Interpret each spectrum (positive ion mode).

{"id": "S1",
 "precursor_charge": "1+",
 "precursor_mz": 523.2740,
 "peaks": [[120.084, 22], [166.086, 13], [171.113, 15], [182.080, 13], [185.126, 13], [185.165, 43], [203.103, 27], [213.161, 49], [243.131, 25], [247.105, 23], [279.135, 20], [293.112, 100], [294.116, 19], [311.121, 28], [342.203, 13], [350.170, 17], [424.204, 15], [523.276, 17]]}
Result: Likely formula C25H38N4O8 ([M+H]+, ion C25H39N4O8+). Class: Polypeptides. RT = 3.2 min.
Annotated peaks: 523.276 C25H39N4O8+ (precursor); 424.204 C20H30N3O7+; 293.112 C14H17N2O5+; 213.161 C11H21N2O2+; 203.103 C8H15N2O4+; 185.165 C10H21N2O+; 185.126 C9H17N2O2+; 182.080 C9H12NO3+; 171.113 C8H15N2O2+; 166.086 C9H12NO2+

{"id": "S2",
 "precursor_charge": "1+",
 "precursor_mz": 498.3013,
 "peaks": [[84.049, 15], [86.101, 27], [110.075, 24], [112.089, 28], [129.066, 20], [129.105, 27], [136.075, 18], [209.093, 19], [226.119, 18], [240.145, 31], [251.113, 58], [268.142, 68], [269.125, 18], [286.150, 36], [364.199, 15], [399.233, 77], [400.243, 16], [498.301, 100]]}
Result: Likely formula C22H39N7O6 ([M+H]+, ion C22H40N7O6+). RT = 3.0 min.
Candidates for C22H39N7O6 [M+H]+, with the chance of each: 0.12 CC(C)CC(NC(=O)C(CCCNC(=N)N)NC(=O)C1CCC(=O)N1)C(=O)NC(C(=O)O)C(C)C (in silico); 0.05 CCC(C)C(NC(=O)C(CCCNC(=N)N)NC(=O)C1CCC(=O)N1)C(=O)NC(C(=O)O)C(C)C (in silico); 0.83 something else
Annotated peaks: 498.301 C22H40N7O6+ (precursor); 399.233 C17H31N6O5+; 364.199 C17H26N5O4+; 251.113 C11H15N4O3+; 209.093 C10H13N2O3+; 136.075 C8H10NO+; 129.066 C5H9N2O2+

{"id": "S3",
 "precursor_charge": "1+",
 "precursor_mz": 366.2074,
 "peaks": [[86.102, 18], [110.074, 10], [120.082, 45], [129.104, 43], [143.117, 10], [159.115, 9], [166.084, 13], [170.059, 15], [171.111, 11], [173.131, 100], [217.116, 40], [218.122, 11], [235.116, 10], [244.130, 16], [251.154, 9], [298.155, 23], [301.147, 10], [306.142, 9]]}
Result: The ion is C14H33NNaO8+. Another ion of the same compound would help confirm this. RT = 3.2 min.
Annotated peaks: 120.082 C8H10N+

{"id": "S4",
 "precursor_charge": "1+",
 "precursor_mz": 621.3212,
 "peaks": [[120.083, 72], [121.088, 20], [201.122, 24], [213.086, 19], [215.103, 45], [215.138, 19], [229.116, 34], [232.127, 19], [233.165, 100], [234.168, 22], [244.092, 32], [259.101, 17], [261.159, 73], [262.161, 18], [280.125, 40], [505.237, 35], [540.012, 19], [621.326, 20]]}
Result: Likely formula C29H44N6O9 ([M+H]+, ion C29H45N6O9+). Class: Carboxylic acids and derivatives. RT = 3.5 min.
Candidates for C29H44N6O9 [M+H]+, with the chance of each: 0.06 CCC(C)C(NC(=O)C(N)Cc1ccccc1)C(=O)NC(CCC(=O)O)C(=O)NC(CC(N)=O)C(=O)NC(C(=O)O)C(C)C (in silico); 0.05 CC(C)CC(NC(=O)C(N)Cc1ccccc1)C(=O)NC(CCC(=O)O)C(=O)NC(CC(N)=O)C(=O)NC(C(=O)O)C(C)C (in silico); 0.89 something else
Annotated peaks: 621.326 C29H45N6O9+ (precursor); 261.159 C15H21N2O2+; 244.092 C9H14N3O5+; 233.165 C14H21N2O+; 232.127 C9H18N3O4+; 215.138 C10H19N2O3+; 201.122 C9H17N2O3+

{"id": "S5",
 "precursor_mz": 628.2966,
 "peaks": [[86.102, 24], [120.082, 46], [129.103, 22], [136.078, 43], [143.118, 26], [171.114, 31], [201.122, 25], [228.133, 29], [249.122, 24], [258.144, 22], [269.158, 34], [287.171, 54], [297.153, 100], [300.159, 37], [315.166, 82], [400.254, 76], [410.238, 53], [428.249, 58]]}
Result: No confident match or formula. RT = 3.5 min

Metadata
Organism: Homo sapiens
Instrument: maXis
Preparation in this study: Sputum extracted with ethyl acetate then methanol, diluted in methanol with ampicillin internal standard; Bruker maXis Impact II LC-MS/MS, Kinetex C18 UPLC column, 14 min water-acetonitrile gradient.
Extract: ethyl acetate and methanol
Clinical group: cystic fibrosis
Material: sputum
Method: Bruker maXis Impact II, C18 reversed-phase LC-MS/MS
Title: Longitudinal CF Sputum Samples
